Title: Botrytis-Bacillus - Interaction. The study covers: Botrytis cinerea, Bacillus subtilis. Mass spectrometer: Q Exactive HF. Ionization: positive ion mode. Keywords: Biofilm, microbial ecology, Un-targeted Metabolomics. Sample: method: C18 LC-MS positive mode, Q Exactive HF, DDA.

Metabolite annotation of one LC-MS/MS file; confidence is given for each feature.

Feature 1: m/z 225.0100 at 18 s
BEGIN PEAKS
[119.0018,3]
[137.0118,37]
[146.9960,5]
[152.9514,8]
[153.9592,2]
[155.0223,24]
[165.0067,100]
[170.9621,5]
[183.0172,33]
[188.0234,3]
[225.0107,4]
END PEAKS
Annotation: Tentative composition C7H10KN2O2S+. Confidence 0.85.
Fragment ions: 137.0118: C4H6KN2O+ (C3H4OS lost); 146.9960: C5H4KN2O+ (C2H6OS lost); 152.9514: C3H2KN2OS+ (C4H8O lost); 155.0223: C4H8KN2O2+ (C3H2S lost); 165.0067: C5H6KN2O2+ (C2H4S lost); 170.9621: C3H4KN2O2S+ (C4H6 lost); 225.0107: C7H10KN2O2S+ (precursor)

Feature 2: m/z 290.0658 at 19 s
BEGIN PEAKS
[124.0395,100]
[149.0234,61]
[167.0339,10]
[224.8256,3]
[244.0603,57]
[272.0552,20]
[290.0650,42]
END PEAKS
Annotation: Ion C14H12NO6+, likely [M+H]+ of C14H11NO6; structure open. Confidence 0.90.
Fragment ions: 124.0395: C6H6NO2+; 149.0234: C8H5O3+; 167.0339: C8H7O4+; 244.0603: C13H10NO4+ (CH2O2 lost); 272.0552: C14H10NO5+ (H2O lost); 290.0650: C14H12NO6+ (precursor)

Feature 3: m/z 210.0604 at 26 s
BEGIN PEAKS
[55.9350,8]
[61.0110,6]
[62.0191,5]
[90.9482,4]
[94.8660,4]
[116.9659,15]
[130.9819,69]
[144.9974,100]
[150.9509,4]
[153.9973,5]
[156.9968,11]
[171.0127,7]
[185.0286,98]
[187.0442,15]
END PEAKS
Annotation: Unknown.

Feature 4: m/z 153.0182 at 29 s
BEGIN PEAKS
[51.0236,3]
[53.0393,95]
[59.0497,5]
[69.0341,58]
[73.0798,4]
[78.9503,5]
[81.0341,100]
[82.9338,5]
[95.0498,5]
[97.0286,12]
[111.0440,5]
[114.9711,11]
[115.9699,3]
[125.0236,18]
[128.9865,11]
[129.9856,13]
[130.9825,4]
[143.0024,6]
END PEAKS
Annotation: Ion formula C7H5O4+; adduct and structure open. Confidence 0.99.
Fragment ions: 53.0393: C4H5+ (C3O4 lost); 69.0341: C4H5O+ (C3O3 lost); 81.0341: C5H5O+ (C2O3 lost); 97.0286: C5H5O2+ (C2O2 lost); 125.0236: C6H5O3+ (CO lost)

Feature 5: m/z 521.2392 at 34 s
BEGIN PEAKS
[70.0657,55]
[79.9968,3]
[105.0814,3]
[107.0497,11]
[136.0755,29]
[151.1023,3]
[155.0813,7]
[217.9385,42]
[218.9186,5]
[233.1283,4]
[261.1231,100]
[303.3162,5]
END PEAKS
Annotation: Ion formula C28H33N4O6+; adduct and structure open. Likely class: Carboxylic acids and derivatives. Confidence 1.00.
Fragment ions: 70.0657: C4H8N+; 107.0497: C7H7O+; 136.0755: C8H10NO+; 155.0813: C7H11N2O2+; 233.1283: C13H17N2O2+; 261.1231: C14H17N2O3+

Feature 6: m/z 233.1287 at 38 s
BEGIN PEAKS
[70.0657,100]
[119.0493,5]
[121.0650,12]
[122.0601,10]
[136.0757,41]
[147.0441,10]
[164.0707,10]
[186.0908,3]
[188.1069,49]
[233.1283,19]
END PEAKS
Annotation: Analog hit: tyrosyl-proline | NC(Cc1ccc(O)cc1)C(=O)N1CCCC1C(=O)O | [M+H]+ | delta -46.0055 | -CH2O2. Ion C13H17N2O2+, neutral C13H16N2O2. The formula is firmer than the structure.
Fragment ions: 70.0657: C4H8N+; 119.0493: C8H7O+; 121.0650: C8H9O+; 136.0757: C8H10NO+ (C5H7NO lost); 147.0441: C9H7O2+ (C4H10N2 lost); 188.1069: C12H14NO+ (CH3NO lost); 233.1283: C13H17N2O2+ (precursor)

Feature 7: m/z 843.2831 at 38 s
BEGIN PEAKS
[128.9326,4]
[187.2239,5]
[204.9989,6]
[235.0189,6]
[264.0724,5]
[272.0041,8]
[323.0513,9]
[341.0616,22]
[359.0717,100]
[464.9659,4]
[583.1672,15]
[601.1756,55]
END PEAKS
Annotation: Not annotated.

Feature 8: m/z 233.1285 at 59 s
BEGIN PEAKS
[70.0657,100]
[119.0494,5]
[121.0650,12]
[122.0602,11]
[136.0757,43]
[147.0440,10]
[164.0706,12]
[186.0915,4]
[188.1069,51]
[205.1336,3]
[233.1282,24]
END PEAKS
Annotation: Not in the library, but it fragments like tyrosyl-proline (NC(Cc1ccc(O)cc1)C(=O)N1CCCC1C(=O)O) offset by -46.0055 = -CH2O2. So [M+H]+ of C13H16N2O2. The formula is firmer than the structure.
Fragment ions: 70.0657: C4H8N+; 119.0494: C8H7O+; 121.0650: C8H9O+; 136.0757: C8H10NO+ (C5H7NO lost); 147.0440: C9H7O2+ (C4H10N2 lost); 188.1069: C12H14NO+ (CH3NO lost); 233.1282: C13H17N2O2+ (precursor)
